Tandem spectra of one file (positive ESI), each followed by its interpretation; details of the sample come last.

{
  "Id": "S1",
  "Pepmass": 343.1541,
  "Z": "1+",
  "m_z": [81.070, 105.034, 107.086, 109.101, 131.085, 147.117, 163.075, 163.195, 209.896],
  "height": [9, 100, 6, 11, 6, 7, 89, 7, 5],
  "annotation": ["C6H9+", "C7H5O+", "C8H11+", "C8H13+", "C10H11+", "C11H15+", "C10H11O2+", "", ""]
}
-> Ion formula C20H23O5+; adduct and structure open. Class: Benzene and substituted derivatives. Confidence 0.99. It comes off at 6.1 min.

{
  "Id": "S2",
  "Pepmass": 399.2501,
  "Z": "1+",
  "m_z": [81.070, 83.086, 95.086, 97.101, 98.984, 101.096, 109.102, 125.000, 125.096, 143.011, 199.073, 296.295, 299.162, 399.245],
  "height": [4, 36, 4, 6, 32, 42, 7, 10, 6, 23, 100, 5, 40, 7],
  "annotation": ["", "C6H11+", "", "", "H4O4P+", "C6H13O+", "", "C2H6O4P+", "", "C2H8O5P+", "C6H16O5P+", "", "C12H28O6P+", ""]
}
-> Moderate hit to Tri(butoxyethyl)phosphate, CCCCOCCOP(=O)(OCCOCCCC)OCCOCCCC; C18H39O7P as [M+H]+. The formula is firmer than the structure. (Organic acids and derivatives / Organic phosphoric acids and derivatives). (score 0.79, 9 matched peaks). It comes off at 6.1 min.

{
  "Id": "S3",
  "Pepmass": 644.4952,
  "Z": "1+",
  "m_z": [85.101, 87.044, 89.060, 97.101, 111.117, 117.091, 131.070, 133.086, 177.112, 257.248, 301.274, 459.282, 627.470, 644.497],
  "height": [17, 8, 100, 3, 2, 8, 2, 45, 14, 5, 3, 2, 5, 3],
  "annotation": ["C6H13+", "C4H7O2+", "C4H9O2+", "", "", "C6H13O2+", "", "C6H13O3+", "C8H17O4+", "C16H33O2+", "", "", "C32H67O11+ loss of NH3", "C32H70NO11+ precursor"]
}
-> Ion formula C32H70NO11+; adduct and structure open. Confidence 0.99. It comes off at 6.2 min.

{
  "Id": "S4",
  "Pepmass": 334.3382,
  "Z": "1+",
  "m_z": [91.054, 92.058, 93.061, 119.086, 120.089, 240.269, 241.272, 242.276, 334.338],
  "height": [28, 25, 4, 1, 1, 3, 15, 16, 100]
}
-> No confident match or formula. It comes off at 6.3 min.

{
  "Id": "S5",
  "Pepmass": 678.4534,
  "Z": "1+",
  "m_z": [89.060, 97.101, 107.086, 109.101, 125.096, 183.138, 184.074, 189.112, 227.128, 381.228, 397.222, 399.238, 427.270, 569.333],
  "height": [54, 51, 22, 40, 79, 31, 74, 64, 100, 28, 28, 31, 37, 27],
  "annotation": ["", "C7H13+", "C8H11+", "C8H13+", "C8H13O+", "C11H19O2+", "C5H15NO4P+", "C9H17O4+", "C12H19O4+", "", "", "", "", ""]
}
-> Lipid: PC O-30:7 (C38H64NO7P, [M+H]+). It comes off at 6.3 min.

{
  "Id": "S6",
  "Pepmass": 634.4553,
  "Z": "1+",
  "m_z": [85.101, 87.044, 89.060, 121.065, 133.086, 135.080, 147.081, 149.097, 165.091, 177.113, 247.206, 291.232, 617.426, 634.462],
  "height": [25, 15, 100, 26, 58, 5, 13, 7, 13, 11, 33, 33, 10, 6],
  "annotation": ["C6H13+ (*CCCCCC)", "C4H7O2+", "C4H9O2+ (*CCOCCO)", "C8H9O+", "C6H13O3+ (*CCOCCOCCO)", "C9H11O+", "C10H11O+", "C10H13O+", "C10H13O2+", "C8H17O4+ (*CCOCCOCCOCCO)", "C17H27O+ (*CCOc1ccc(CCCCCCCCC)cc1)", "C19H31O2+ (*CCOCCOc1ccc(CCCCCCCCC)cc1)", "C33H61O10+ loss of NH3", ""]
}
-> Neutral formula C33H60O10 ([M+NH4]+); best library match Nonoxynol-9, SMILES CCCCCCCCCc1ccc(OCCOCCOCCOCCOCCOCCOCCOCCOCCO)cc1. It comes off at 6.4 min.

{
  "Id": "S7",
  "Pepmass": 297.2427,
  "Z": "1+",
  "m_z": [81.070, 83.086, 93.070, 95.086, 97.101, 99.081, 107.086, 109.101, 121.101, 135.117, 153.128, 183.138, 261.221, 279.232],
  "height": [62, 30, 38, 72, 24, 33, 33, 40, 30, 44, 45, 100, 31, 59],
  "annotation": ["C6H9+", "C6H11+", "C7H9+", "C7H11+", "C7H13+", "C6H11O+", "C8H11+", "C8H13+", "C9H13+", "C10H15+", "C10H17O+", "C11H19O2+", "C18H29O+ loss of 2 H2O", "C18H31O2+ loss of H2O"]
}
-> Ion formula C18H33O3+; adduct and structure open. Confidence 1.00. It comes off at 6.4 min.

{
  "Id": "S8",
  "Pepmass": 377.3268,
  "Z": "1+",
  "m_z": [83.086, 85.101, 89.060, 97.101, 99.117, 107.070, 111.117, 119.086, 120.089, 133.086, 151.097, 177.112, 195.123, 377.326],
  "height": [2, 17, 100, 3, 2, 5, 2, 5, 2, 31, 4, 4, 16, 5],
  "annotation": ["", "C6H13+", "", "", "", "C4H11O3+", "", "C9H11+", "", "", "C6H15O4+", "", "C8H19O5+", "C21H45O5+ precursor"]
}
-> Ion C21H45O5+, likely [M+H]+ of C21H44O5; structure open. Confidence 0.98. It comes off at 6.4 min.
Ranked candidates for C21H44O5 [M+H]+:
- 2-[2-[2-(2-tridecoxyethoxy)ethoxy]ethoxy]ethanol, CCCCCCCCCCCCCOCCOCCOCCOCCO, p=0.43
- 2-[2-[2-[2-(11-methyldodecoxy)ethoxy]ethoxy]ethoxy]ethanol, CC(C)CCCCCCCCCCOCCOCCOCCOCCO, p=0.05
- none of these, p=0.52

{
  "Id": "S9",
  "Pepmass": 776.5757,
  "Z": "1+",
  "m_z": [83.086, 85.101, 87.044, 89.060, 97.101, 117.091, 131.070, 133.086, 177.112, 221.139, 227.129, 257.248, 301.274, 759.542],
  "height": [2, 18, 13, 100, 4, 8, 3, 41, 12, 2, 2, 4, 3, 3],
  "annotation": ["", "C6H13+", "C4H7O2+", "C4H9O2+", "C7H13+", "C6H13O2+", "", "C6H13O3+", "C8H17O4+", "", "", "C16H33O2+", "", ""]
}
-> Ion C38H82NO14+, likely [M+NH4]+ of C38H78O14; structure open. Class: Organooxygen compounds. Confidence 0.91. It comes off at 6.5 min.
Ranked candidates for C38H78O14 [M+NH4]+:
- CCCCCCCCCCCCOCCOCCOCCOCCOCCOCCOCCOCCOCCOCCOCCOCCOCCO, p=0.30
- none of these, p=0.70

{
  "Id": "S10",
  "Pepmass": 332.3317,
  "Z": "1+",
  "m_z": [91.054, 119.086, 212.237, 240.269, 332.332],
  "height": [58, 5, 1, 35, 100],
  "annotation": ["C7H7+", "C9H11+", "", "C16H34N+ loss of C7H8", "C23H42N+ precursor"]
}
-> Benzyl-dimethyl-tetradecylammonium, CCCCCCCCCCCCCC[N+](C)(C)Cc1ccccc1 or a close isomer (C23H42N, [M]+). Class: Benzene and substituted derivatives. Confidence 0.99. It comes off at 6.5 min.
Ranked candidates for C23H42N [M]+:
- Benzyl-dimethyl-tetradecylammonium, CCCCCCCCCCCCCC[N+](C)(C)Cc1ccccc1, p=0.99
- none of these, p=0.01

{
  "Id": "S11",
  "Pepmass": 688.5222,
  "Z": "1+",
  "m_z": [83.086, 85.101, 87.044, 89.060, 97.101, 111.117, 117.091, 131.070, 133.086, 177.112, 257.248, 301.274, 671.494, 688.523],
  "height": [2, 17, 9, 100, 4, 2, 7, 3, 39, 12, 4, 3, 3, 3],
  "annotation": ["C6H11+", "C6H13+", "C4H7O2+", "C4H9O2+", "C7H13+", "C8H15+", "C6H13O2+", "C6H11O3+", "C6H13O3+", "C8H17O4+", "C16H33O2+", "C18H37O3+", "C34H71O12+ loss of NH3", "C34H74NO12+ precursor"]
}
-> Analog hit: Polidocanol | CCCCCCCCCCCCOCCOCCOCCOCCOCCOCCOCCOCCOCCO | [M+NH4]+ | delta +88.0524 | +C4H8O2. (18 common, 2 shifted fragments) Formula C34H70O12, [M+NH4]+. The link is tentative. It comes off at 6.5 min.

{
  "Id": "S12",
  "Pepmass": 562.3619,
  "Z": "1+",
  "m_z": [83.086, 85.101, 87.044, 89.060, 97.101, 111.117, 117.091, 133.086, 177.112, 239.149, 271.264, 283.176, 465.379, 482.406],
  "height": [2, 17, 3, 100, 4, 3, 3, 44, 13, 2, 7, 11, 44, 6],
  "annotation": ["", "C6H13+", "", "C4H9O2+", "", "", "", "C6H13O3+", "C8H17O4+", "", "C17H35O2+", "C12H27O7+", "C25H53O7+ loss of H3NO3S", ""]
}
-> Ion C25H56NO10S+, likely [M+NH4]+ of C25H52O10S; structure open. Class: Organic sulfuric acids and derivatives. Confidence 0.92. It comes off at 6.5 min.
Ranked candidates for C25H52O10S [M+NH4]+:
- CCCCCCCCCCCCCOCCOCCOCCOCCOCCOCCOS(=O)(=O)O, p=0.47
- none of these, p=0.53

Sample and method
Source given for the study: Homo sapiens
Acquired on: Q Exactive
Setting: house
Extract: ethanol
Material: surface swab
Data set: Homechem LCMS data
Repository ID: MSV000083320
